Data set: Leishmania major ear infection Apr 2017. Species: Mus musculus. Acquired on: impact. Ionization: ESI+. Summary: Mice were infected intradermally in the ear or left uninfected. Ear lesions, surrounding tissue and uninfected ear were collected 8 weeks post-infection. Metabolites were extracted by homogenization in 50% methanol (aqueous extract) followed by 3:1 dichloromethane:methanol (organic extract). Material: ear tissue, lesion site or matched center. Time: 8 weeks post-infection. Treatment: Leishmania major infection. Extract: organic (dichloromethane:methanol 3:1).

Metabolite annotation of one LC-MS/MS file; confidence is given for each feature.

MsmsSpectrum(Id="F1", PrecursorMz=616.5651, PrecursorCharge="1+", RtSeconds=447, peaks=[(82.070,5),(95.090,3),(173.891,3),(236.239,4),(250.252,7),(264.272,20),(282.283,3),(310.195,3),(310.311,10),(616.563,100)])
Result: Ion C38H75NNaO3+, likely [M+Na]+ of C38H75NO3; structure open. Likely class: Fatty Acyls. This ion alone may not settle the call.
Peak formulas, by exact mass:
236.239 C16H30N+
264.272 C18H34N+
310.311 C20H40NO+
616.563 precursor

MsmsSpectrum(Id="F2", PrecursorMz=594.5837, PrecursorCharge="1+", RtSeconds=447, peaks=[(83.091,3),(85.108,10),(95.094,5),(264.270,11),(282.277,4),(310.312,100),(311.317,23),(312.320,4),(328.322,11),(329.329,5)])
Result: Ion C38H76NO3+, likely [M+H]+ of C38H75NO3; structure open. Likely class: Fatty Acyls.
Chance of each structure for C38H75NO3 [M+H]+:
2-(octadecanoylamino)ethyl octadecanoate, CCCCCCCCCCCCCCCCCC(=O)NCCOC(=O)CCCCCCCCCCCCCCCCC 0.18
N-(2-hydroxyethyl)-N-octadecanoyloctadecanamide, CCCCCCCCCCCCCCCCCC(=O)N(CCO)C(=O)CCCCCCCCCCCCCCCCC 0.03
none of these 0.79
Peak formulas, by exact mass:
264.270 C18H34N+
310.312 C20H40NO+
328.322 C20H42NO2+

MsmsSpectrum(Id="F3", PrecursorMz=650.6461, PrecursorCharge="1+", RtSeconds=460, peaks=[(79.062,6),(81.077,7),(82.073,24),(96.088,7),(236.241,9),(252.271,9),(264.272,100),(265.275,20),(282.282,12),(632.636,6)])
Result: Head-group and chain ions give ceramide: Cer 18:1;O2/24:0, C42H83NO3, [M+H]+.
Peak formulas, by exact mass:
252.271 C17H34N+
282.282 C18H36NO+
632.636 C42H82NO2+

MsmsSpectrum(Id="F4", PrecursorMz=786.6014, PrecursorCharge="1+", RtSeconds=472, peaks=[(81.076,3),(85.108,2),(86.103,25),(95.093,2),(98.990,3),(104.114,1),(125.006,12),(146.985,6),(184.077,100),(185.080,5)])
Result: Composition C44H85NO8P+; not identified further. Likely class: Glycerophospholipids.
Peak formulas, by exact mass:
146.985 C4H4O4P+
184.077 C12H10NO+

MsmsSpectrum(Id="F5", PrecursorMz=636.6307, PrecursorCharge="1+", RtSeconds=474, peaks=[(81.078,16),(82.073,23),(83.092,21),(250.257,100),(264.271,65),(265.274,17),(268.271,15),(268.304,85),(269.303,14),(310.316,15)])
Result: ceramide; Cer 41:1;O2; C41H81NO3; [M+H]+.
Peak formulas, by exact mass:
264.271 C18H34N+

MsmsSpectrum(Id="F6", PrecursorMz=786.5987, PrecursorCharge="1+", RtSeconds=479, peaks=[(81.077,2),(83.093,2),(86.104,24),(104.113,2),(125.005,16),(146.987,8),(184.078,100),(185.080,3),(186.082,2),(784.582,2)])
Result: Composition C44H85NO8P+; not identified further. Likely class: Glycerophospholipids.
Peak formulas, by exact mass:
184.078 C12H10NO+

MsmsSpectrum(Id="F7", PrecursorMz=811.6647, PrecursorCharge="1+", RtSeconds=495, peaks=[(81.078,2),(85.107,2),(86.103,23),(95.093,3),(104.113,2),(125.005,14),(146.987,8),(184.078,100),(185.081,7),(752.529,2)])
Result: Ion C47H92N2O6P+, likely [M+H]+ of C47H91N2O6P; structure open. Likely class: Sphingolipids.
Peak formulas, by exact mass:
184.078 C12H10NO+

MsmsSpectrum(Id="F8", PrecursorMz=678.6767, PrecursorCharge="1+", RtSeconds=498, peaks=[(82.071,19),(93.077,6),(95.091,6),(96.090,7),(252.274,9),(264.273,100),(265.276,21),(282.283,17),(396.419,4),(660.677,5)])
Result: Fragments are those of a ceramide. Mass fits Cer 18:1;O2/26:0, C44H87NO3, as [M+H]+.

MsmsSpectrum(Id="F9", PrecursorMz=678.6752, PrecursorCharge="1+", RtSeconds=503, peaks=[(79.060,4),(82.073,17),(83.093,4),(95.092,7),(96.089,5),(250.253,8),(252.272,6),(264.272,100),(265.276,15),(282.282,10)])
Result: [M+H]+ of Cer 18:1;O2/26:0, C44H87NO3 (rule-based lipid annotation).
Peak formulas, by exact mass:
250.253 C17H32N+
252.272 C17H34N+
264.272 C18H34N+
282.282 C18H36NO+

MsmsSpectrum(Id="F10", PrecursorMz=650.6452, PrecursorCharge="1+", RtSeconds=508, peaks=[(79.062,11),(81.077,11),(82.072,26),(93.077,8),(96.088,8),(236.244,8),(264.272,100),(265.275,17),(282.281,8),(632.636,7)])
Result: Cer 18:1;O2/24:0, C42H83NO3, [M+H]+; ceramide by its class-specific fragments. Double-bond positions are not determined.
Peak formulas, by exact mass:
264.272 C18H34N+
282.281 C18H36NO+
632.636 C42H82NO2+

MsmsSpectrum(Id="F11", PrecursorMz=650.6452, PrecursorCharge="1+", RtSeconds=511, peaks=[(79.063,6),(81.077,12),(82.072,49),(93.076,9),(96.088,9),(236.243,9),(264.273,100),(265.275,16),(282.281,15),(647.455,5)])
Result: [M+H]+ of Cer 18:1;O2/24:0, C42H83NO3 (rule-based lipid annotation). Double-bond positions are not determined.
Peak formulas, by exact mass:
282.281 C18H36NO+

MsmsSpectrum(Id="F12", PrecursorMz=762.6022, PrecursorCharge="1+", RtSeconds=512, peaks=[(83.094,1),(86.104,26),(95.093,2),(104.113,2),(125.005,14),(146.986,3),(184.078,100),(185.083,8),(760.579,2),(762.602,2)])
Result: Ion C42H85NO8P+, likely [M+H]+ of C42H84NO8P; structure open. Likely class: Glycerophospholipids.
Peak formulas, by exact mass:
184.078 C12H10NO+
762.602 precursor

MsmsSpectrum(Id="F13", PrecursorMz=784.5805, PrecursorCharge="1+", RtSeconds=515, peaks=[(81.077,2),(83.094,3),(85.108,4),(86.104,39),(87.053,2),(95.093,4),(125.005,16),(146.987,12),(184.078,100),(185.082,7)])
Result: Composition C42H84NNaO8P+; not identified further. Likely class: Glycerophospholipids. This ion alone may not settle the call.
Peak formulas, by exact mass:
184.078 C12H10NO+
